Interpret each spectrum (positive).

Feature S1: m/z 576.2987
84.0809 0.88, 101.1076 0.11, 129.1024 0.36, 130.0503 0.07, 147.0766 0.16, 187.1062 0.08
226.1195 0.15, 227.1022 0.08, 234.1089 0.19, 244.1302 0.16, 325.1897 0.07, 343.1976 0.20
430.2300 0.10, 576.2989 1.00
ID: C23H42N7O10+; most likely C23H41N7O10 as [M+H]+. No structure assigned. Class: Carboxylic acids and derivatives. RT 1.1 min. CE 32.
Peaks:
- 84.0809 C5H10N+
- 101.1076 C5H13N2+
- 129.1024 C6H13N2O+
- 130.0503 C5H8NO3+
- 147.0766 C5H11N2O3+
- 226.1195 C10H16N3O3+
- 227.1022 C10H15N2O4+
- 234.1089 C8H16N3O5+
- 430.2300 C18H32N5O7+ (loss of C5H10N2O3)
- 576.2989 C23H42N7O10+ precursor

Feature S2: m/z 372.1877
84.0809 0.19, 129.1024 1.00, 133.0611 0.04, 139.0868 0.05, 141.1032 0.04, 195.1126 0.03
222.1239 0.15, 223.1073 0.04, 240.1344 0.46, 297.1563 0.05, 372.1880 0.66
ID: C15H26N5O6+; most likely C15H25N5O6 as [M+H]+. No structure assigned. Class: Polypeptides. RT 1.0 min. CE 32.
Chance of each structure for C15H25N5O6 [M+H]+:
- NCCCCC(NC(=O)C1CCC(=O)N1)C(=O)NCC(=O)NCC(=O)O (in silico), p=20%
- other, p=80%
Peaks:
- 84.0809 C5H10N+
- 129.1024 C6H13N2O+
- 139.0868 C7H11N2O+
- 222.1239 C11H16N3O2+ (loss of C4H10N2O4)
- 240.1344 C11H18N3O3+ (loss of C4H8N2O3)
- 297.1563 C13H21N4O4+ (loss of C2H5NO2)
- 372.1880 C15H26N5O6+ precursor

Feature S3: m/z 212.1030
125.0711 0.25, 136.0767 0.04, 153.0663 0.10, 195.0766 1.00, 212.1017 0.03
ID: C9H14N3O3+; most likely C9H13N3O3 as [M+H]+. No structure assigned. Class: Carboxylic acids and derivatives. RT 1.0 min. CE 32.
Chance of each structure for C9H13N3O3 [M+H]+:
- NC(=O)CC1NC(=O)C2CCCN2C1=O (in silico), p=21%
- other, p=79%
Peaks:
- 125.0711 C6H9N2O+ (loss of C3H5NO2)
- 136.0767 C8H10NO+ (loss of CH4N2O2)
- 153.0663 C7H9N2O2+ (loss of C2H5NO)
- 195.0766 C9H11N2O3+ (loss of NH3)
- 212.1017 C9H14N3O3+ precursor

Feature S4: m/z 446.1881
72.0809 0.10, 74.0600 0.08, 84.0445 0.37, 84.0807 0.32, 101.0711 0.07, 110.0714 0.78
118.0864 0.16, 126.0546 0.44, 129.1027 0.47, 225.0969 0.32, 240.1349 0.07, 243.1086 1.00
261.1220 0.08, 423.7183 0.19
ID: C17H28N5O9+; most likely C17H27N5O9 as [M+H]+. No structure assigned. Class: Carboxylic acids and derivatives. RT 1.0 min. CE 32.
Chance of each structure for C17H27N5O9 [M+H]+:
- CC(=O)NC1C(OCC(NC(=O)C(N)Cc2cnc[nH]2)C(=O)O)OC(CO)C(O)C1O (in silico), p=11%
- CC(=O)NC1C(OCC(N)C(=O)NC(Cc2cnc[nH]2)C(=O)O)OC(CO)C(O)C1O (in silico), p=5%
- other, p=84%
Peaks:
- 72.0809 C4H10N+
- 74.0600 C3H8NO+
- 84.0445 C4H6NO+
- 84.0807 C5H10N+
- 101.0711 C4H9N2O+
- 110.0714 C5H8N3+
- 118.0864 C5H12NO2+
- 126.0546 C6H8NO2+
- 129.1027 C6H13N2O+
- 225.0969 C8H17O7+
- 240.1349 C11H18N3O3+
- 243.1086 C9H15N4O4+

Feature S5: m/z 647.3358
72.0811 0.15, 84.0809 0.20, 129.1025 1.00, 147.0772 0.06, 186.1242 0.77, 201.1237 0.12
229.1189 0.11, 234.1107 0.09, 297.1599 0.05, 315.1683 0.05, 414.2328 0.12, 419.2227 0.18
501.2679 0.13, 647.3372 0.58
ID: C26H47N8O11+; most likely C26H46N8O11 as [M+H]+. No structure assigned. Class: Carboxylic acids and derivatives. RT 1.0 min. CE 32.
Peaks:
- 72.0811 C4H10N+
- 84.0809 C5H10N+
- 129.1025 C6H13N2O+
- 147.0772 C5H11N2O3+
- 186.1242 C8H16N3O2+
- 201.1237 C9H17N2O3+
- 234.1107 C9H12N7O+
- 297.1599 C18H21N2O2+
- 315.1683 C14H19N8O+
- 414.2328 C17H36NO10+
- 501.2679 C21H37N6O8+ (loss of C5H10N2O3)
- 647.3372 C26H47N8O11+ precursor

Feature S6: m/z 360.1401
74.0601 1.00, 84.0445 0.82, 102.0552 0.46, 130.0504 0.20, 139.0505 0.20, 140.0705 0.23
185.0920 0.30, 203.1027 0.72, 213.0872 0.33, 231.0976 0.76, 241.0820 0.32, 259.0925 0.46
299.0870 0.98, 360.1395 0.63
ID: Ion formula C14H22N3O8+; adduct and structure open. RT 1.0 min. CE 32.
Peaks:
- 74.0601 C3H8NO+
- 84.0445 C4H6NO+
- 102.0552 C4H8NO2+
- 130.0504 C5H8NO3+
- 139.0505 C6H7N2O2+
- 140.0705 C7H10NO2+
- 185.0920 C8H13N2O3+ (loss of C6H9NO5)
- 203.1027 C8H15N2O4+ (loss of C6H7NO4)
- 213.0872 C9H13N2O4+ (loss of C5H9NO4)
- 231.0976 C9H15N2O5+ (loss of C5H7NO3)
- 241.0820 C10H13N2O5+ (loss of C4H9NO3)
- 259.0925 C10H15N2O6+ (loss of C4H7NO2)
- 299.0870 C12H15N2O7+ (loss of C2H7NO)
- 360.1395 C14H22N3O8+ precursor

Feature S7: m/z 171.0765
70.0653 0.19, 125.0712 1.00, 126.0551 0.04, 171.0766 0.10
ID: Ion formula C7H11N2O3+; adduct and structure open. Class: Carboxylic acids and derivatives. RT 1.0 min. CE 32.
Peaks:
- 70.0653 C4H8N+ (loss of C3H3NO3)
- 125.0712 C6H9N2O+ (loss of CH2O2)
- 171.0766 C7H11N2O3+ precursor

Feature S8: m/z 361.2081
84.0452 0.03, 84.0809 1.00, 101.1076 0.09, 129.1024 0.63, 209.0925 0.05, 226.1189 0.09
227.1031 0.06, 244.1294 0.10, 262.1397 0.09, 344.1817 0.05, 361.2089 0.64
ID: C15H29N4O6+; most likely C15H28N4O6 as [M+H]+. No structure assigned. RT 1.0 min. CE 32.
Chance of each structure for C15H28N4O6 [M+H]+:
- Lys-Val-Asp, CC(C)C(NC(=O)C(N)CCCCN)C(=O)NC(CC(=O)O)C(=O)O, p=49%
- other, p=51%
Peaks:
- 84.0809 C5H10N+
- 101.1076 C5H13N2+
- 129.1024 C6H13N2O+
- 226.1189 C10H16N3O3+ (loss of C5H13NO3)
- 227.1031 C10H15N2O4+ (loss of C5H14N2O2)
- 244.1294 C10H18N3O4+ (loss of C5H11NO2)
- 262.1397 C10H20N3O5+ (loss of C5H9NO)
- 344.1817 C15H26N3O6+ (loss of NH3)
- 361.2089 C15H29N4O6+ precursor

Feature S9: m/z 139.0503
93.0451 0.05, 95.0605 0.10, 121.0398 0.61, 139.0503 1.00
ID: C6H6N2O2, seen as [M+H]+. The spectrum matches Urocanic acid, O=C(O)C=Cc1cnc[nH]1 (MSI level 2). Class: Organoheterocyclic compounds > Azoles. Possibly an in-source product of S6. RT 1.0 min. CE 32.
Peaks:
- 93.0451 C5H5N2+ (loss of CH2O2)
- 95.0605 C5H7N2+ (loss of CO2)
- 121.0398 C6H5N2O+ (loss of H2O)
- 139.0503 C6H7N2O2+ precursor

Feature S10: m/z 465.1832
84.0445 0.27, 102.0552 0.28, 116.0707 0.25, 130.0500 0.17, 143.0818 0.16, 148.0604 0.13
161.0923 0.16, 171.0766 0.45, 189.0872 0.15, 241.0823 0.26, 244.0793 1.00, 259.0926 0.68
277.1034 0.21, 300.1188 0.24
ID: C17H29N4O11+; most likely C17H28N4O11 as [M+H]+. No structure assigned. Class: Polypeptides. RT 1.1 min. CE 32.
Chance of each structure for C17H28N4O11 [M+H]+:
- CC(O)C(NC(=O)C(N)CO)C(=O)NC(CCC(=O)O)C(=O)NC(CCC(=O)O)C(=O)O (in silico), p=18%
- other, p=82%
Peaks:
- 84.0445 C4H6NO+
- 102.0552 C4H8NO2+
- 116.0707 C5H10NO2+
- 130.0500 C5H8NO3+
- 143.0818 C6H11N2O2+
- 148.0604 C5H10NO4+
- 161.0923 C6H13N2O3+
- 171.0766 C7H11N2O3+
- 189.0872 C7H13N2O4+
- 241.0823 C10H13N2O5+
- 259.0926 C10H15N2O6+
- 277.1034 C10H17N2O7+ (loss of C7H12N2O4)
- 300.1188 C12H18N3O6+ (loss of C5H11NO5)

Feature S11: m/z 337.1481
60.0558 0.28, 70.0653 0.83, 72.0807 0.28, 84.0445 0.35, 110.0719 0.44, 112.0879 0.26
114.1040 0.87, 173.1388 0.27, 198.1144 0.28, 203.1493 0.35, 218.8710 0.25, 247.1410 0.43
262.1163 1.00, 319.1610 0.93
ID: Ion formula C13H22N4NaO5+; adduct and structure open. This ion alone may not settle the call. RT 1.0 min. CE 32.
Peaks:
- 70.0653 C4H8N+
- 72.0807 C4H10N+
- 84.0445 C4H6NO+
- 110.0719 C5H8N3+
- 112.0879 C5H10N3+
- 262.1163 C11H17N3NaO3+ (loss of C2H5NO2)

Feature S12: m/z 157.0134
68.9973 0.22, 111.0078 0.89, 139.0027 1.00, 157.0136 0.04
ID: Ion formula C6H5O5+; adduct and structure open. Possibly formed in the source. RT 1.1 min. CE 32.
Peaks:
- 68.9973 C3HO2+ (loss of C3H4O3)
- 111.0078 C5H3O3+ (loss of CH2O2)
- 157.0136 C6H5O5+ precursor

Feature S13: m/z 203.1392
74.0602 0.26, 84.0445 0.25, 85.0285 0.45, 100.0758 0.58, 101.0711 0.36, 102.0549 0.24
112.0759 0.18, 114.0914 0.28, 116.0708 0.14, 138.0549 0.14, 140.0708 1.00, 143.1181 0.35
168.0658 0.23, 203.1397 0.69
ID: Ion formula C9H19N2O3+; adduct and structure open. RT 1.0 min. CE 32.
Peaks:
- 74.0602 C3H8NO+ (loss of C6H11NO2)
- 84.0445 C4H6NO+ (loss of C5H13NO2)
- 85.0285 C4H5O2+ (loss of C5H14N2O)
- 100.0758 C5H10NO+ (loss of C4H9NO2)
- 101.0711 C4H9N2O+ (loss of C5H10O2)
- 102.0549 C4H8NO2+ (loss of C5H11NO)
- 112.0759 C6H10NO+ (loss of C3H9NO2)
- 114.0914 C6H12NO+ (loss of C3H7NO2)
- 116.0708 C5H10NO2+ (loss of C4H9NO)
- 140.0708 C7H10NO2+ (loss of C2H9NO)
- 143.1181 C7H15N2O+ (loss of C2H4O2)
- 203.1397 C9H19N2O3+ precursor

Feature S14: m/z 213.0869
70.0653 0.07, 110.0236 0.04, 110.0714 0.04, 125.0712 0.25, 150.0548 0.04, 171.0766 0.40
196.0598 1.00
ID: Ion formula C9H13N2O4+; adduct and structure open. RT 1.0 min. CE 32.
Chance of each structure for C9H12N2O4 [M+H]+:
- 2-amino-5-(2,5-dioxopyrrol-1-yl)pentanoic acid, NC(CCCN1C(=O)C=CC1=O)C(=O)O, p=30%
- other, p=70%
Peaks:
- 70.0653 C4H8N+ (loss of C5H5NO4)
- 125.0712 C6H9N2O+ (loss of C3H4O3)
- 171.0766 C7H11N2O3+ (loss of C2H2O)
- 196.0598 C9H10NO4+ (loss of NH3)

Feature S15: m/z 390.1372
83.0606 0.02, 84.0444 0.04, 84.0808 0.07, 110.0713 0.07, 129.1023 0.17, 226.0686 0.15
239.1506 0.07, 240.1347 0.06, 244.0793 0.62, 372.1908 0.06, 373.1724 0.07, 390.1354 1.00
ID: C14H25NNaO10+; most likely C14H25NO10 as [M+Na]+. No structure assigned. Class: Organooxygen compounds. RT 1.1 min. CE 32.
Chance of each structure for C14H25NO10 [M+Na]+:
- CC(=O)NC1C(O)OC(CO)C(O)C1OC1OC(C)C(O)C(O)C1O, p=24%
- CC(=O)NC1C(OC2OC(C)C(O)C(O)C2O)OC(CO)C(O)C1O, p=11%
- alpha-Fucp-(1->4)-GlcpNAc, CC(=O)NC1C(O)OC(CO)C(OC2OC(C)C(O)C(O)C2O)C1O, p=3%
- other, p=62%
Peaks:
- 84.0444 C4H6NO+
- 84.0808 C5H10N+
- 226.0686 C8H13NNaO5+ (loss of C6H12O5)
- 244.0793 C8H15NNaO6+ (loss of C6H10O4)
- 390.1354 C14H25NNaO10+ precursor

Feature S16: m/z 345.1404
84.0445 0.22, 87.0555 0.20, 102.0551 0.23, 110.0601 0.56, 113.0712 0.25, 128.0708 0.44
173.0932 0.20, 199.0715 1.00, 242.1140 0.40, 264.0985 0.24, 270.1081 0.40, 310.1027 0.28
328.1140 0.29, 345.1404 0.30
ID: Ion formula C13H21N4O7+; adduct and structure open. RT 1.0 min. CE 32.
Peaks:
- 84.0445 C4H6NO+
- 87.0555 C3H7N2O+
- 102.0551 C4H8NO2+
- 110.0601 C6H8NO+
- 113.0712 C5H9N2O+
- 128.0708 C6H10NO2+
- 173.0932 C7H13N2O3+ (loss of C6H8N2O4)
- 199.0715 C8H11N2O4+ (loss of C5H10N2O3)
- 242.1140 C10H16N3O4+ (loss of C3H5NO3)
- 264.0985 C12H14N3O4+ (loss of CH7NO3)
- 270.1081 C11H16N3O5+ (loss of C2H5NO2)
- 310.1027 C13H16N3O6+ (loss of H2O + NH3)
- 328.1140 C13H18N3O7+ (loss of NH3)
- 345.1404 C13H21N4O7+ precursor

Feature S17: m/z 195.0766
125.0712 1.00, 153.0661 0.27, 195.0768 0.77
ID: Ion formula C9H11N2O3+; adduct and structure open. Possibly formed in the source. RT 1.0 min. CE 32.
Peaks:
- 125.0712 C6H9N2O+ (loss of C3H2O2)
- 153.0661 C7H9N2O2+ (loss of C2H2O)
- 195.0768 C9H11N2O3+ precursor

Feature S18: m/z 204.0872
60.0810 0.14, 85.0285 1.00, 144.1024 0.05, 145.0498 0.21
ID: Ion formula C8H14NO5+; adduct and structure open. RT 1.0 min. CE 32.
Peaks:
- 60.0810 C3H10N+ (loss of C5H4O5)
- 85.0285 C4H5O2+ (loss of C4H9NO3)
- 145.0498 C6H9O4+ (loss of C2H5NO)

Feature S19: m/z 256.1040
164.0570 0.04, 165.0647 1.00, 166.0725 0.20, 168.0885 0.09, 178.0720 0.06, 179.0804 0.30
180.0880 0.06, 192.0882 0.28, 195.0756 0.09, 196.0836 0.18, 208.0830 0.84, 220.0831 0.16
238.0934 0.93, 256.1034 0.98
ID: C9H14N5O4+; most likely C9H13N5O4 as [M+H]+. No structure assigned. Class: Pteridines and derivatives. RT 1.0 min. CE 32.
Chance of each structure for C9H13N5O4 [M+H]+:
- 7,8-Dihydroneopterin, N=c1nc(O)c2c([nH]1)NCC(C(O)C(O)CO)=N2, p=20%
- Nc1nc2c(c(=O)[nH]1)NCC(C(O)C(O)CO)=N2, p=6%
- other, p=74%
Peaks:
- 165.0647 C6H7N5O+•
- 166.0725 C6H8N5O+ (loss of C3H6O3)
- 168.0885 C6H10N5O+ (loss of C3H4O3)
- 178.0720 C7H8N5O+ (loss of C2H6O3)
- 179.0804 C7H9N5O+•
- 180.0880 C7H10N5O+ (loss of C2H4O3)
- 192.0882 C8H10N5O+ (loss of CH2O2 + H2O)
- 196.0836 C7H10N5O2+ (loss of C2H4O2)
- 208.0830 C8H10N5O2+ (loss of CH4O2)
- 220.0831 C9H10N5O2+ (loss of 2 H2O)
- 238.0934 C9H12N5O3+ (loss of H2O)
- 256.1034 C9H14N5O4+ precursor

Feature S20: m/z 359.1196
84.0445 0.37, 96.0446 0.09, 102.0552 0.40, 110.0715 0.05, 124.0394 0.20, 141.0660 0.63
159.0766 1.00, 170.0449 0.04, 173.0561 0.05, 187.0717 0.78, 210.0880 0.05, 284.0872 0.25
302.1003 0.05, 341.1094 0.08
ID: Ion formula C13H19N4O8+; adduct and structure open. RT 0.9 min. CE 32.
Chance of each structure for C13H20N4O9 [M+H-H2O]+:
- NCC(=O)NC(CCC(=O)O)C(=O)NC(CC(=O)O)C(=O)NCC(=O)O (in silico), p=15%
- other, p=85%
Peaks:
- 84.0445 C4H6NO+
- 96.0446 C5H6NO+
- 102.0552 C4H8NO2+
- 110.0715 C5H8N3+
- 124.0394 C6H6NO2+
- 141.0660 C6H9N2O2+
- 159.0766 C6H11N2O3+
- 170.0449 C7H8NO4+ (loss of C6H11N3O4)
- 173.0561 C6H9N2O4+ (loss of C7H10N2O4)
- 187.0717 C7H11N2O4+ (loss of C6H8N2O4)
- 210.0880 C9H12N3O3+ (loss of C4H7NO5)
- 284.0872 C11H14N3O6+ (loss of C2H5NO2)
- 341.1094 C13H17N4O7+ (loss of H2O)

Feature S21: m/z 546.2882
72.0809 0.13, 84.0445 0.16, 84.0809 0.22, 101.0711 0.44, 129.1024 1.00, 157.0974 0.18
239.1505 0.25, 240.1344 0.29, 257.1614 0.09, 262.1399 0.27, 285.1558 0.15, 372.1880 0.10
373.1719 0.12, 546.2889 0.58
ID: C22H40N7O9+; most likely C22H39N7O9 as [M+H]+. No structure assigned. Class: Carboxylic acids and derivatives. RT 1.0 min. CE 32.
Chance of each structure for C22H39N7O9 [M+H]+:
- CC(C)C(NC(=O)CN)C(=O)NC(CCC(N)=O)C(=O)NC(CCCCN)C(=O)NC(CC(=O)O)C(=O)O (in silico), p=12%
- other, p=88%
Peaks:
- 72.0809 C4H10N+
- 84.0445 C4H6NO+
- 84.0809 C5H10N+
- 101.0711 C4H9N2O+
- 129.1024 C6H13N2O+
- 157.0974 C7H13N2O2+
- 239.1505 C11H19N4O2+
- 240.1344 C11H18N3O3+
- 257.1614 C11H21N4O3+
- 262.1399 C10H20N3O5+
- 285.1558 C12H21N4O4+
- 372.1880 C15H26N5O6+ (loss of C7H14N2O3)
- 373.1719 C15H25N4O7+ (loss of C7H15N3O2)
- 546.2889 C22H40N7O9+ precursor

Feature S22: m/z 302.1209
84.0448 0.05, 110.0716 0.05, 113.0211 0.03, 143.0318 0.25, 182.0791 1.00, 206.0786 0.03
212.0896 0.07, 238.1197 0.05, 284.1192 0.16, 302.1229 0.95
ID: [M+Na]+ of C11H21NO7; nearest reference CC(C)C(NC(C=O)C(O)C(O)C(O)CO)C(=O)O, or a close isomer. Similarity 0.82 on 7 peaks. RT 1.0 min. CE 32.
Peaks:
- 113.0211 C3H6NaO3+ (loss of C8H15NO4)
- 143.0318 C4H8NaO4+ (loss of C7H13NO3)
- 182.0791 C7H13NNaO3+ (loss of C4H8O4)
- 212.0896 C8H15NNaO4+ (loss of C3H6O3)
- 302.1229 C11H21NNaO7+ precursor

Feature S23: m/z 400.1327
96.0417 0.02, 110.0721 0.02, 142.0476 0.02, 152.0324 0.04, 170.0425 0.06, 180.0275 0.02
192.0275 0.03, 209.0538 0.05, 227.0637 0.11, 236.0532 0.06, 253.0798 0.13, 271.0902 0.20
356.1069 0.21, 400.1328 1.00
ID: C14H23N3NaO9+; most likely C14H23N3O9 as [M+Na]+. No structure assigned. RT 1.0 min. CE 32.
Chance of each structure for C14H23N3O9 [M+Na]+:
- Thr-Glu-Glu, CC(O)C(N)C(=O)NC(CCC(=O)O)C(=O)NC(CCC(=O)O)C(=O)O, p=44%
- other, p=56%
Peaks:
- 96.0417 C3H7NNaO+
- 110.0721 C5H8N3+
- 142.0476 C4H9NNaO3+
- 152.0324 C5H7NNaO3+
- 170.0425 C5H9NNaO4+
- 180.0275 C6H7NNaO4+
- 192.0275 C7H7NNaO4+
- 209.0538 C7H10N2NaO4+ (loss of C7H13NO5)
- 227.0637 C7H12N2NaO5+ (loss of C7H11NO4)
- 236.0532 C9H11NNaO5+ (loss of C5H12N2O4)
- 253.0798 C9H14N2NaO5+ (loss of C5H9NO4)
- 271.0902 C9H16N2NaO6+ (loss of C5H7NO3)
- 356.1069 C12H19N3NaO8+ (loss of C2H4O)
- 400.1328 C14H23N3NaO9+ precursor

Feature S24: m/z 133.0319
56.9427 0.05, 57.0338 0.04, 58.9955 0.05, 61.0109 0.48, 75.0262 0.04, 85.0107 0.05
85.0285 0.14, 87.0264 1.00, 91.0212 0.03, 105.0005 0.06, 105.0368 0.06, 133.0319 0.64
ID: Ion formula C5H9O2S+; adduct and structure open. Class: Lactones. RT 1.1 min. CE 32.
Peaks:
- 58.9955 C2H3S+ (loss of C3H6O2)
- 61.0109 C2H5S+ (loss of C3H4O2)
- 75.0262 C3H7S+ (loss of C2H2O2)
- 85.0107 C4H5S+ (loss of CH4O2)
- 85.0285 C4H5O2+ (loss of CH4S)
- 87.0264 C4H7S+ (loss of CH2O2)
- 105.0005 C3H5O2S+ (loss of C2H4)
- 105.0368 C4H9OS+ (loss of CO)
- 133.0319 C5H9O2S+ precursor

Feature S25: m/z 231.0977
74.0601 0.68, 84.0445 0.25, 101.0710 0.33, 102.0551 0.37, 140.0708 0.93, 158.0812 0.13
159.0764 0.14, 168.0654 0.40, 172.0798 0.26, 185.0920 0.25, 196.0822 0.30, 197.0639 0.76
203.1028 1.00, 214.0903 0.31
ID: Ion formula C9H15N2O5+; adduct and structure open. RT 1.0 min. CE 32.
Peaks:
- 74.0601 C3H8NO+ (loss of C6H7NO4)
- 84.0445 C4H6NO+ (loss of C5H9NO4)
- 101.0710 C4H9N2O+ (loss of C5H6O4)
- 102.0551 C4H8NO2+ (loss of C5H7NO3)
- 140.0708 C7H10NO2+ (loss of C2H5NO3)
- 158.0812 C7H12NO3+ (loss of C2H3NO2)
- 159.0764 C6H11N2O3+ (loss of C3H4O2)
- 168.0654 C8H10NO3+ (loss of CH5NO2)
- 185.0920 C8H13N2O3+ (loss of CH2O2)
- 203.1028 C8H15N2O4+ (loss of CO)

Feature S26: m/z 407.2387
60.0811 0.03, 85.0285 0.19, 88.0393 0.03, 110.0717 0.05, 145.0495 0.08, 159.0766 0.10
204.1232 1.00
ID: Ion formula C18H35N2O8+; adduct and structure open. RT 1.0 min. CE 32.
Peaks:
- 85.0285 C4H5O2+
- 145.0495 C6H9O4+
- 159.0766 C6H11N2O3+
- 204.1232 C9H18NO4+

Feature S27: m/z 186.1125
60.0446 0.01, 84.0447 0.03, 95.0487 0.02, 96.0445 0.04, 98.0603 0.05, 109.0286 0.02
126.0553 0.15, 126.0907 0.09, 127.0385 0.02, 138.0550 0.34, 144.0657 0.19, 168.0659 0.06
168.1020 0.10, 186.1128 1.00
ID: Ion formula C9H16NO3+; adduct and structure open. RT 1.0 min. CE 32.
Peaks:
- 60.0446 C2H6NO+ (loss of C7H10O2)
- 84.0447 C4H6NO+ (loss of C5H10O2)
- 95.0487 C6H7O+ (loss of C3H9NO2)
- 96.0445 C5H6NO+ (loss of C4H10O2)
- 98.0603 C5H8NO+ (loss of C4H8O2)
- 109.0286 C6H5O2+ (loss of C3H11NO)
- 126.0553 C6H8NO2+ (loss of C3H8O)
- 126.0907 C7H12NO+ (loss of C2H4O2)
- 127.0385 C6H7O3+ (loss of C3H9N)
- 138.0550 C7H8NO2+ (loss of C2H8O)
- 144.0657 C6H10NO3+ (loss of C3H6)
- 168.1020 C9H14NO2+ (loss of H2O)
- 186.1128 C9H16NO3+ precursor

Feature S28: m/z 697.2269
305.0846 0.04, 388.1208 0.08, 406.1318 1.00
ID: 6'-SLN, CC(=O)NC1C(O)OC(CO)C(OC2OC(COC3(C(=O)O)CC(O)C(NC(C)=O)C(C(O)C(O)CO)O3)C(O)C(O)C2O)C1O or a close isomer (C25H42N2O19, [M+Na]+). Class: Organooxygen compounds. RT 1.0 min. CE 32.
Chance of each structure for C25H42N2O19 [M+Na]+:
- CC(=O)NC1C(O)OC(COC2(C(=O)O)CC(O)C(NC(C)=O)C(C(O)C(O)CO)O2)C(OC2OC(CO)C(O)C(O)C2O)C1O, p=7%
- 3'-SLN, CC(=O)NC1C(O)OC(CO)C(OC2OC(CO)C(O)C(OC3(C(=O)O)CC(O)C(NC(C)=O)C(C(O)C(O)CO)O3)C2O)C1O, p=7%
- CC(=O)NC1C(O)OC(CO)C(OC2OC(CO)C(OC3(C(=O)O)CC(O)C(NC(C)=O)C(C(O)C(O)CO)O3)C(O)C2O)C1O, p=7%
- 6'-SLN, CC(=O)NC1C(O)OC(CO)C(OC2OC(COC3(C(=O)O)CC(O)C(NC(C)=O)C(C(O)C(O)CO)O3)C(O)C(O)C2O)C1O, p=6%
- Adgggg, CC(=O)NC1C(O)CC(OC2C(O)C(CO)OC(OC3C(O)C(CO)OC(O)C3NC(C)=O)C2O)(C(=O)O)OC1C(O)C(O)CO, p=4%
- other, p=69%
Peaks:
- 388.1208 C14H23NNaO10+
- 406.1318 C14H25NNaO11+

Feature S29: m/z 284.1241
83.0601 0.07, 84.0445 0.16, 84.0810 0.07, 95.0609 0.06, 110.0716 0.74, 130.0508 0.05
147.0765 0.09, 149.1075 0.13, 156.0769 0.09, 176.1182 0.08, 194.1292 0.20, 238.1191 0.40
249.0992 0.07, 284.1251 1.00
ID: C12H18N3O5+; most likely C12H17N3O5 as [M+H]+. No structure assigned. Class: Carboxylic acids and derivatives. RT 1.0 min. CE 32.
Peaks:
- 83.0601 C4H7N2+
- 84.0445 C4H6NO+
- 84.0810 C5H10N+
- 95.0609 C5H7N2+ (loss of C7H11NO5)
- 110.0716 C5H8N3+ (loss of C7H10O5)
- 130.0508 C5H8NO3+ (loss of C7H10N2O2)
- 147.0765 C5H11N2O3+ (loss of C7H7NO2)
- 149.1075 C9H13N2+ (loss of C3H5NO5)
- 156.0769 C6H10N3O2+ (loss of C6H8O3)
- 176.1182 C10H14N3+ (loss of C2H4O5)
- 194.1292 C10H16N3O+ (loss of C2H2O4)
- 238.1191 C11H16N3O3+ (loss of CH2O2)
- 284.1251 C12H18N3O5+ precursor

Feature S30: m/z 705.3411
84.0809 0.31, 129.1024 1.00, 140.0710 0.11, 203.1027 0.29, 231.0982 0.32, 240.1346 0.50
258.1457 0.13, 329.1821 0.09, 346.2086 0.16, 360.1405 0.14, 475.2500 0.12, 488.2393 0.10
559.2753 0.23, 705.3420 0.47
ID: C28H49N8O13+; most likely C28H48N8O13 as [M+H]+. No structure assigned. RT 1.0 min. CE 32.
Peaks:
- 84.0809 C5H10N+
- 129.1024 C6H13N2O+
- 140.0710 C7H10NO2+
- 203.1027 C8H15N2O4+
- 240.1346 C11H18N3O3+
- 346.2086 C14H28N5O5+
- 488.2393 C25H34N3O7+
- 705.3420 C28H49N8O13+ precursor

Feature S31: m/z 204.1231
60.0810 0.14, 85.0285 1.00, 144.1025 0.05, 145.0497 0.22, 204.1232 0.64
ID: Ion formula C9H18NO4+; adduct and structure open. Class: Carboxylic acids and derivatives. RT 1.0 min. CE 32.
Peaks:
- 60.0810 C3H10N+ (loss of C6H8O4)
- 85.0285 C4H5O2+ (loss of C5H13NO2)
- 144.1025 C7H14NO2+ (loss of C2H4O2)
- 145.0497 C6H9O4+ (loss of C3H9N)
- 204.1232 C9H18NO4+ precursor

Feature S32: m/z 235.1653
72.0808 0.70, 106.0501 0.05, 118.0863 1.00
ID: Ion formula C10H23N2O4+; adduct and structure open. Class: Carboxylic acids and derivatives. RT 0.9 min. CE 32.
Peaks:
- 72.0808 C4H10N+ (loss of C6H13NO4)
- 106.0501 C3H8NO3+ (loss of C7H15NO)
- 118.0863 C5H12NO2+ (loss of C5H11NO2)

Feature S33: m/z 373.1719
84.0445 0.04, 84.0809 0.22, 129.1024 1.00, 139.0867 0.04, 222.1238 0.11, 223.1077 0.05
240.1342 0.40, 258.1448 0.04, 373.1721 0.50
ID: Ion formula C15H25N4O7+; adduct and structure open. RT 1.1 min. CE 32.
Chance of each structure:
- Glu-Lys-Asp, NCCCCC(NC(=O)C(N)CCC(=O)O)C(=O)NC(CC(=O)O)C(=O)O as [M+H-H2O]+, p=18%
- NCCCCC(NC(=O)C1CCC(=O)N1)C(=O)NC(CC(=O)O)C(=O)O as [M+H]+ (in silico), p=5%
- other, p=77%
Peaks:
- 84.0445 C4H6NO+
- 84.0809 C5H10N+
- 129.1024 C6H13N2O+
- 139.0867 C7H11N2O+
- 222.1238 C11H16N3O2+ (loss of C4H9NO5)
- 223.1077 C11H15N2O3+ (loss of C4H10N2O4)
- 240.1342 C11H18N3O3+ (loss of C4H7NO4)
- 258.1448 C11H20N3O4+ (loss of C4H5NO3)
- 373.1721 C15H25N4O7+ precursor

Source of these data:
Sample origin: Homo sapiens
Acquired on: Thermo Q Exactive HF-X Orbitrap
Preparation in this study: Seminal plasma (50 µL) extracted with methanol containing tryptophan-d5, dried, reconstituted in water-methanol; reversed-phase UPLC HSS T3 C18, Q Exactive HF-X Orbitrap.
Material: seminal plasma
Birth outcome: Not-live birth
Clinical group: low semen quality
This injection: seminal quality: LSQ
Project: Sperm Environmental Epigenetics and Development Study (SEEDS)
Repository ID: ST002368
